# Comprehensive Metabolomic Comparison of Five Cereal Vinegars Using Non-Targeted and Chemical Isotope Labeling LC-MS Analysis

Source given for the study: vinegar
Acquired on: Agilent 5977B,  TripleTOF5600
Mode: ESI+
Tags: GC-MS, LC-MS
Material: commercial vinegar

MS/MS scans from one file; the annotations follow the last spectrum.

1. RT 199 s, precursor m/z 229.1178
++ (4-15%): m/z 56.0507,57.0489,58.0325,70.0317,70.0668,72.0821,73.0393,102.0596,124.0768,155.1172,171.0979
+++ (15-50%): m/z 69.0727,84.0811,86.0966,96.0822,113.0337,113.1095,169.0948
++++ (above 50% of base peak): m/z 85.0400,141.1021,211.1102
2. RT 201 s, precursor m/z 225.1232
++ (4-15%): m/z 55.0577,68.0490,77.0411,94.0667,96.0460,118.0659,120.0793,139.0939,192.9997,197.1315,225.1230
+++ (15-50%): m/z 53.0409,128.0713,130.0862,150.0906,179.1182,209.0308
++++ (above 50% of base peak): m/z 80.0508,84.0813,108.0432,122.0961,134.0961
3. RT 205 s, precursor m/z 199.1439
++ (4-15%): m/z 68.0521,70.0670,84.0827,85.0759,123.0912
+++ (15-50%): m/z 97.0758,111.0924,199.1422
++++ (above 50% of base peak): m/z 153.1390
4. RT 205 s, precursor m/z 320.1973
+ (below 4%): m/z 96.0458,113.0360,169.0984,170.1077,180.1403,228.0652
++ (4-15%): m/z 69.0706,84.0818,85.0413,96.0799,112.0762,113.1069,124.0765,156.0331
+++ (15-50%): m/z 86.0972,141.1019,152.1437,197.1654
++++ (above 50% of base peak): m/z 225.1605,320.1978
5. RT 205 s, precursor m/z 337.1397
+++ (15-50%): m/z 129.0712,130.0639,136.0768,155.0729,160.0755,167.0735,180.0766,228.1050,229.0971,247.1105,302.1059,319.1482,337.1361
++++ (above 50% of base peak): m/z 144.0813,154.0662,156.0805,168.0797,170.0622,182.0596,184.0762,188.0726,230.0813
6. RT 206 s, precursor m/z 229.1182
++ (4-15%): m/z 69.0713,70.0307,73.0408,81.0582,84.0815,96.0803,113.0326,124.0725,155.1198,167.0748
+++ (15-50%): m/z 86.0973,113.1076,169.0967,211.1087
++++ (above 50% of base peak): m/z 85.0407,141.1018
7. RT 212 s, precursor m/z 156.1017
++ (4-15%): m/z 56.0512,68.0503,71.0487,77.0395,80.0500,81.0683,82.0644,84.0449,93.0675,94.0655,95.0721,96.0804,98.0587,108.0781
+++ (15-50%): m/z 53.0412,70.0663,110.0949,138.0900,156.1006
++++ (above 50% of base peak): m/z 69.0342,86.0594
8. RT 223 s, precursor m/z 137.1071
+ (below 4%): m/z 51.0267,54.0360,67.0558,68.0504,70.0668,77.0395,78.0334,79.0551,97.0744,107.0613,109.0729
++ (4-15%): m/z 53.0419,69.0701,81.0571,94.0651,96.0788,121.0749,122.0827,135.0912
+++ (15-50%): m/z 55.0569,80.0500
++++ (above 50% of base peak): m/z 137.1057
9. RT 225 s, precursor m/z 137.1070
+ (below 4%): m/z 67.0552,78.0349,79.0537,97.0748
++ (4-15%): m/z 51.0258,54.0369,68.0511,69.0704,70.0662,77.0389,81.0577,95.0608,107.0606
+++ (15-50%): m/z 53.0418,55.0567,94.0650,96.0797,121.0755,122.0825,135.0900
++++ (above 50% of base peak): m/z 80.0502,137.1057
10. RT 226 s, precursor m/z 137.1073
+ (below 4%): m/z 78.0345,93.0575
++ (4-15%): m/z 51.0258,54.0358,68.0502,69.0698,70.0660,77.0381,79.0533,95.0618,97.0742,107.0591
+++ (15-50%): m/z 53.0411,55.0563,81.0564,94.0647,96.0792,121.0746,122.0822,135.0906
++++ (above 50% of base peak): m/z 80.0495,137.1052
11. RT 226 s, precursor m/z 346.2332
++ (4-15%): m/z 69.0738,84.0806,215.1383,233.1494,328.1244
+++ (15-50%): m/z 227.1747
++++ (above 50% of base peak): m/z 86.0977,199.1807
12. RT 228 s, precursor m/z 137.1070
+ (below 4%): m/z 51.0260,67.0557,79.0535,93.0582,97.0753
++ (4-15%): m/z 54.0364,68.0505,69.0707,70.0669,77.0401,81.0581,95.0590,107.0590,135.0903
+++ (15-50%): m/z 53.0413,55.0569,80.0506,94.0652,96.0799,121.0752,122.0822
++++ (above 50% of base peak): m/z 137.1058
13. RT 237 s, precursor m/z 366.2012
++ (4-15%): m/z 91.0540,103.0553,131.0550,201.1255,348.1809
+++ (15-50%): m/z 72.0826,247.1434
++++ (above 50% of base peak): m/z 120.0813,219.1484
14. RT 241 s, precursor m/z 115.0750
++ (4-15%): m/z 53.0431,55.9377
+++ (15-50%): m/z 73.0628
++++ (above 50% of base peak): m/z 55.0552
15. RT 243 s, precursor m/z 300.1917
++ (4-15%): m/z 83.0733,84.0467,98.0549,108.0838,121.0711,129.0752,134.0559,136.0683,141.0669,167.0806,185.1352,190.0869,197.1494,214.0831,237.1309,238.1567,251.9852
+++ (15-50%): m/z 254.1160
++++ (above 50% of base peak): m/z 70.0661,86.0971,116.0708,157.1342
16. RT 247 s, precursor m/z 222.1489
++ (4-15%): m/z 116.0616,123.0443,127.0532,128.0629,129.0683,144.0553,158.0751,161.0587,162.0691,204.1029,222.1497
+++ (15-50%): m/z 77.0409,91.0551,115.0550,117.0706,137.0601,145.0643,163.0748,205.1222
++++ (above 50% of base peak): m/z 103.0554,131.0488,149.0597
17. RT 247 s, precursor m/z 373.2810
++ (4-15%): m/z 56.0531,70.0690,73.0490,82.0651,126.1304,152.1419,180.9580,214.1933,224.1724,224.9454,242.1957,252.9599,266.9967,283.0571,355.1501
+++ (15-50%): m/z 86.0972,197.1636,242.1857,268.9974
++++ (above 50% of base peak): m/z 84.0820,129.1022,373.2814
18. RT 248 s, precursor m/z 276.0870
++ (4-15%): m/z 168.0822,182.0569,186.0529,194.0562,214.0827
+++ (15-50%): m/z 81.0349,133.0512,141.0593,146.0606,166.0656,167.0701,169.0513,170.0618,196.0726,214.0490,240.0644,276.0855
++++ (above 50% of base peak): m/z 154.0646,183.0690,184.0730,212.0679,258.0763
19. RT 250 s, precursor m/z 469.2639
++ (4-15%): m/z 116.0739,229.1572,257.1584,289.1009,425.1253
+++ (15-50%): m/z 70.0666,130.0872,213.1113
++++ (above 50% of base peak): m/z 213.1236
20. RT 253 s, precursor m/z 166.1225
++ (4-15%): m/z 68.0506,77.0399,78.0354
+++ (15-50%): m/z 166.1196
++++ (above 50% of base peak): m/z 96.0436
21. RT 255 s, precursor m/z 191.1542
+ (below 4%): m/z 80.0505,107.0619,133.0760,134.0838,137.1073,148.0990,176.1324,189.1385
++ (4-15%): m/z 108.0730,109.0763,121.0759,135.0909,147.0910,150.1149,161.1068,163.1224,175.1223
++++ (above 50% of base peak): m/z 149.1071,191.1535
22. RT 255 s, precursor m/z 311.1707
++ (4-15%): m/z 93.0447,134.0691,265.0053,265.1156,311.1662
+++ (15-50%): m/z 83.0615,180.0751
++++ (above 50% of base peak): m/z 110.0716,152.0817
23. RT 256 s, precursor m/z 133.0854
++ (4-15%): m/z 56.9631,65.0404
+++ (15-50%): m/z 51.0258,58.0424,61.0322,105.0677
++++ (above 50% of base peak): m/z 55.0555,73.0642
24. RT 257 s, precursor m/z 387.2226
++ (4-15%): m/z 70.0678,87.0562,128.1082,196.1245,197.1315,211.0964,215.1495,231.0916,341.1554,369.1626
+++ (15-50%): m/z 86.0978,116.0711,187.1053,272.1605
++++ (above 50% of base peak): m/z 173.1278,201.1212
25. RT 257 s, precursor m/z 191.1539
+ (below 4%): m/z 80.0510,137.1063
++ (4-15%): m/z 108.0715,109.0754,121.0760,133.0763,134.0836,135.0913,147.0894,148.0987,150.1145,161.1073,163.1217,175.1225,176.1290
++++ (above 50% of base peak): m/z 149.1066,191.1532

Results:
1 (229.1178): C10H17N2O4+; most likely C10H16N2O4 as [M+H]+. No structure assigned. Likely class: Carboxylic acids and derivatives.
Peaks:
- 56.0507 C3H6N+
- 72.0821 C4H10N+
- 73.0393 C2H5N2O+
- 84.0811 C5H10N+
- 85.0400 C3H5N2O+
- 86.0966 C5H12N+
- 113.0337 C4H5N2O2+
- 124.0768 C7H10NO+
- 141.1021 C7H13N2O+ (C3H4O3 lost)
- 155.1172 C8H15N2O+ (C2H2O3 lost)
Possible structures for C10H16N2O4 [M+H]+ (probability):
- 0.10 2-(5-butan-2-yl-3,6-dioxopiperazin-2-yl)acetic acid, CCC(C)C1NC(=O)C(CC(=O)O)NC1=O (in silico)
- 0.09 CC(C)CC1NC(=O)C(CC(=O)O)NC1=O
- 0.81 none of these
2 (225.1232): C11H17N2O3+; most likely C11H16N2O3 as [M+H]+. No structure assigned. Likely class: Carboxylic acids and derivatives.
Peaks:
- 68.0490 C4H6N+
- 80.0508 C5H6N+
- 84.0813 C5H10N+
- 118.0659 C8H8N+
- 122.0961 C8H12N+
- 128.0713 C6H10NO2+ (C5H7NO lost)
- 130.0862 C6H12NO2+ (C5H5NO lost)
- 134.0961 C9H12N+ (C2H5NO3 lost)
- 150.0906 C9H12NO+ (C2H5NO2 lost)
- 179.1182 C10H15N2O+ (CH2O2 lost)
- 225.1230 C11H17N2O3+ (precursor)
3 (199.1439): C10H19N2O2+; most likely C10H18N2O2 as [M+H]+. No structure assigned. Likely class: Carboxylic acids and derivatives.
Peaks:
- 85.0759 C4H9N2+
- 97.0758 C5H9N2+
- 111.0924 C6H11N2+ (C4H8O2 lost)
- 123.0912 C7H11N2+ (C3H8O2 lost)
- 153.1390 C9H17N2+ (CH2O2 lost)
Possible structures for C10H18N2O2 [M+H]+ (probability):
- 0.42 2-(3-cyanopropylamino)-4-methylpentanoic acid, CC(C)CC(NCCCC#N)C(=O)O
- 0.23 2-(3,4-dihydro-2H-pyrrol-5-ylamino)-4-methylpentanoic acid, CC(C)CC(NC1=NCCC1)C(=O)O
- 0.35 none of these
4 (320.1973): Ion formula C17H26N3O3+; adduct and structure open.
Peaks:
- 69.0706 C5H9+
- 84.0818 C5H10N+
- 86.0972 C5H12N+
- 96.0458 C5H6NO+
- 96.0799 C6H10N+
- 112.0762 C6H10NO+
- 113.1069 C6H13N2+
- 124.0765 C7H10NO+
- 141.1019 C7H13N2O+
- 152.1437 C10H18N+
- 169.0984 C8H13N2O2+
- 197.1654 C11H21N2O+
- 225.1605 C12H21N2O2+ (C5H5NO lost)
- 320.1978 C17H26N3O3+ (precursor)
5 (337.1397): Ion C16H21N2O6+; neutral C16H20N2O6, RDBE 8; structure open.
Peaks:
- 129.0712 C10H9+
- 136.0768 C8H10NO+
- 144.0813 C10H10N+
- 154.0662 C11H8N+
- 155.0729 C11H9N+•
- 156.0805 C11H10N+
- 160.0755 C10H10NO+
- 167.0735 C12H9N+•
- 168.0797 C9H12O3+•
- 182.0596 C12H8NO+
- 184.0762 C12H10NO+
- 229.0971 C13H13N2O2+
- 230.0813 C13H12NO3+
6 (229.1182): Ion formula C10H17N2O4+; adduct and structure open. Likely class: Carboxylic acids and derivatives.
Peaks:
- 73.0408 C2H5N2O+
- 84.0815 C5H10N+
- 85.0407 C3H5N2O+
- 86.0973 C5H12N+
- 96.0803 C6H10N+
- 113.1076 C6H13N2+
- 141.1018 C7H13N2O+ (C3H4O3 lost)
- 169.0967 C8H13N2O2+ (C2H4O2 lost)
- 211.1087 C10H15N2O3+ (H2O lost)
7 (156.1017): C8H14NO2+; most likely C8H13NO2 as [M+H]+. No structure assigned.
Peaks:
- 68.0503 C4H6N+ (C4H8O2 lost)
- 69.0342 C4H5O+ (C4H9NO lost)
- 70.0663 C4H8N+ (C4H6O2 lost)
- 71.0487 C4H7O+ (C4H7NO lost)
- 77.0395 C6H5+ (C2H9NO2 lost)
- 80.0500 C5H6N+ (C3H8O2 lost)
- 82.0644 C5H8N+ (C3H6O2 lost)
- 84.0449 C4H6NO+ (C4H8O lost)
- 86.0594 C4H8NO+ (C4H6O lost)
- 94.0655 C6H8N+ (C2H6O2 lost)
- 96.0804 C6H10N+ (C2H4O2 lost)
- 156.1006 C8H14NO2+ (precursor)
8 (137.1071): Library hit: 2,3,5,6-Tetramethylpyrazine; C8H12N2; [M+H]+; Cc1nc(C)c(C)nc1C.
Peaks:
- 68.0504 C4H6N+ (C4H7N lost)
- 69.0701 C5H9+ (C3H4N2 lost)
- 77.0395 C6H5+ (C2H8N2 lost)
- 79.0551 C6H7+ (C2H6N2 lost)
- 80.0500 C5H6N+ (C3H7N lost)
- 94.0651 C6H8N+ (C2H5N lost)
- 107.0613 C6H7N2+ (C2H6 lost)
9 (137.1070): C8H12N2, seen as [M+H]+. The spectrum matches 2,3,5,6-Tetramethylpyrazine, Cc1nc(C)c(C)nc1C (MSI level 2).
Peaks:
- 67.0552 C5H7+ (C3H6N2 lost)
- 69.0704 C5H9+ (C3H4N2 lost)
- 70.0662 C4H8N+ (C4H5N lost)
- 77.0389 C6H5+ (C2H8N2 lost)
- 79.0537 C6H7+ (C2H6N2 lost)
- 80.0502 C5H6N+ (C3H7N lost)
- 94.0650 C6H8N+ (C2H5N lost)
- 95.0608 C5H7N2+ (C3H6 lost)
- 107.0606 C6H7N2+ (C2H6 lost)
- 121.0755 C7H9N2+ (CH4 lost)
10 (137.1073): C8H12N2, seen as [M+H]+. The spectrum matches 2,3,5,6-Tetramethylpyrazine, Cc1nc(C)c(C)nc1C (MSI level 2).
Peaks:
- 68.0502 C4H6N+ (C4H7N lost)
- 69.0698 C5H9+ (C3H4N2 lost)
- 70.0660 C4H8N+ (C4H5N lost)
- 77.0381 C6H5+ (C2H8N2 lost)
- 79.0533 C6H7+ (C2H6N2 lost)
- 80.0495 C5H6N+ (C3H7N lost)
- 94.0647 C6H8N+ (C2H5N lost)
- 95.0618 C5H7N2+ (C3H6 lost)
11 (346.2332): C16H32N3O5+; most likely C16H31N3O5 as [M+H]+. No structure assigned. Likely class: Polypeptides.
Peaks:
- 84.0806 C5H10N+
- 86.0977 C5H12N+
- 199.1807 C11H23N2O+
- 215.1383 C10H19N2O3+
- 227.1747 C12H23N2O2+
- 233.1494 C10H21N2O4+
12 (137.1070): Neutral formula C8H12N2 ([M+H]+); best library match 2,3,5,6-Tetramethylpyrazine, SMILES Cc1nc(C)c(C)nc1C. (Diazines).
Peaks:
- 68.0505 C4H6N+ (C4H7N lost)
- 69.0707 C5H9+ (C3H4N2 lost)
- 79.0535 C6H7+ (C2H6N2 lost)
- 80.0506 C5H6N+ (C3H7N lost)
- 94.0652 C6H8N+ (C2H5N lost)
- 96.0799 C6H10N+ (C2H3N lost)
- 97.0753 C5H9N2+ (C3H4 lost)
- 121.0752 C7H9N2+ (CH4 lost)
13 (366.2012): C18H28N3O5+; most likely C18H27N3O5 as [M+H]+. No structure assigned. Likely class: Polypeptides.
Peaks:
- 91.0540 C7H7+
- 103.0553 C8H7+
- 120.0813 C8H10N+
- 219.1484 C13H19N2O+
- 247.1434 C14H19N2O2+
Possible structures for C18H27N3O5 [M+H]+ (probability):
- 0.21 Phe-Val-Thr, CC(C)C(NC(=O)C(N)Cc1ccccc1)C(=O)NC(C(=O)O)C(C)O
- 0.06 Val-Phe-Thr, CC(C)C(N)C(=O)NC(Cc1ccccc1)C(=O)NC(C(=O)O)C(C)O
- 0.73 none of these
14 (115.0750): Ion formula C6H11O2+; adduct and structure open. This ion alone may not settle the call.
Peaks:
- 55.0552 C4H7+ (C2H4O2 lost)
15 (300.1917): C14H26N3O4+; most likely C14H25N3O4 as [M+H]+. No structure assigned.
Peaks:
- 70.0661 C4H8N+
- 86.0971 C5H12N+
- 116.0708 C5H10NO2+
- 134.0559 C3H8N3O3+
- 141.0669 C6H9N2O2+
- 157.1342 C8H17N2O+
- 190.0869 C11H12NO2+
- 214.0831 C8H12N3O4+ (C6H14 lost)
- 238.1567 C12H20N3O2+ (C2H6O2 lost)
Possible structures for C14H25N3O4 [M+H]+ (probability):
- 0.11 Ala-Ile-Pro, CCC(C)C(NC(=O)C(C)N)C(=O)N1CCCC1C(=O)O
- 0.09 Ala-Leu-Pro, CC(C)CC(NC(=O)C(C)N)C(=O)N1CCCC1C(=O)O
- 0.80 none of these
16 (222.1489): Ion formula C13H20NO2+; adduct and structure open. Likely class: Tetrahydroisoquinolines.
Peaks:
- 91.0551 C7H7+
- 103.0554 C8H7+
- 115.0550 C9H7+
- 116.0616 C9H8+•
- 117.0706 C9H9+
- 123.0443 C7H7O2+ (C6H13N lost)
- 137.0601 C8H9O2+ (C5H11N lost)
- 145.0643 C10H9O+ (C3H11NO lost)
- 149.0597 C9H9O2+ (C4H11N lost)
- 163.0748 C10H11O2+ (C3H9N lost)
- 205.1222 C13H17O2+ (NH3 lost)
- 222.1497 C13H20NO2+ (precursor)
17 (373.2810): C18H37N4O4+; most likely C18H36N4O4 as [M+H]+. No structure assigned.
Peaks:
- 82.0651 C5H8N+
- 84.0820 C5H10N+
- 86.0972 C5H12N+
- 129.1022 C6H13N2O+
- 242.1857 C12H24N3O2+
- 373.2814 C18H37N4O4+ (precursor)
18 (276.0870): Level 4: C14H13NO5 | [M+H]+.
Peaks:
- 146.0606 C9H8NO+
- 154.0646 C11H8N+
- 166.0656 C12H8N+
- 167.0701 C9H11O3+
- 168.0822 C12H10N+
- 182.0569 C9H10O4+•
- 183.0690 C12H9NO+•
- 186.0529 C8H10O5+•
- 196.0726 C10H12O4+•
- 212.0679 C10H12O5+•
- 214.0490 C12H8NO3+ (C2H6O2 lost)
- 240.0644 C14H10NO3+ (2 H2O lost)
- 258.0763 C14H12NO4+ (H2O lost)
- 276.0855 C14H14NO5+ (precursor)
19 (469.2639): C22H37N4O7+; most likely C22H36N4O7 as [M+H]+. No structure assigned.
Peaks:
- 130.0872 C6H12NO2+
- 213.1236 C10H17N2O3+
20 (166.1225): Ion formula C10H16NO+; adduct and structure open.
Peaks:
- 68.0506 C4H6N+ (C6H10O lost)
- 77.0399 C6H5+ (C4H11NO lost)
- 96.0436 C5H6NO+ (C5H10 lost)
21 (191.1542): Ion formula C12H19N2+; adduct and structure open.
Peaks:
- 80.0505 C5H6N+
- 109.0763 C6H9N2+ (C6H10 lost)
- 121.0759 C7H9N2+ (C5H10 lost)
- 133.0760 C8H9N2+ (C4H10 lost)
- 135.0909 C8H11N2+ (C4H8 lost)
- 137.1073 C8H13N2+ (C4H6 lost)
- 147.0910 C9H11N2+ (C3H8 lost)
- 149.1071 C9H13N2+ (C3H6 lost)
- 150.1149 C9H14N2+•
- 161.1068 C10H13N2+ (C2H6 lost)
- 163.1224 C10H15N2+ (C2H4 lost)
- 175.1223 C11H15N2+ (CH4 lost)
- 191.1535 C12H19N2+ (precursor)
22 (311.1707): C14H23N4O4+; most likely C14H22N4O4 as [M+H]+. No structure assigned. Likely class: Carboxylic acids and derivatives.
Peaks:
- 83.0615 C4H7N2+
- 93.0447 C5H5N2+
- 110.0716 C5H8N3+
- 152.0817 C7H10N3O+
23 (133.0854): C6H13O3+; most likely C6H12O3 as [M+H]+. No structure assigned.
Peaks:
- 55.0555 C4H7+ (C2H6O3 lost)
- 73.0642 C4H9O+ (C2H4O2 lost)
24 (387.2226): C17H31N4O6+; most likely C17H30N4O6 as [M+H]+. No structure assigned. Likely class: Polypeptides.
Peaks:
- 86.0978 C5H12N+
- 87.0562 C3H7N2O+
- 116.0711 C5H10NO2+
- 128.1082 C7H14NO+
- 173.1278 C8H17N2O2+
- 211.0964 C11H15O4+
- 215.1495 C9H19N4O2+
- 272.1605 C12H22N3O4+
Possible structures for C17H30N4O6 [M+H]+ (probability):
- 0.07 CC(C)CC(NC(=O)C(N)CO)C(=O)NC(C)C(=O)N1CCCC1C(=O)O (in silico)
- 0.05 CCC(C)C(NC(=O)C(N)CO)C(=O)NC(C)C(=O)N1CCCC1C(=O)O (in silico)
- 0.88 none of these
25 (191.1539): Ion formula C12H19N2+; adduct and structure open.
Peaks:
- 109.0754 C6H9N2+ (C6H10 lost)
- 121.0760 C7H9N2+ (C5H10 lost)
- 133.0763 C8H9N2+ (C4H10 lost)
- 135.0913 C8H11N2+ (C4H8 lost)
- 149.1066 C9H13N2+ (C3H6 lost)
- 150.1145 C9H14N2+•
- 161.1073 C10H13N2+ (C2H6 lost)
- 175.1225 C11H15N2+ (CH4 lost)
- 191.1532 C12H19N2+ (precursor)
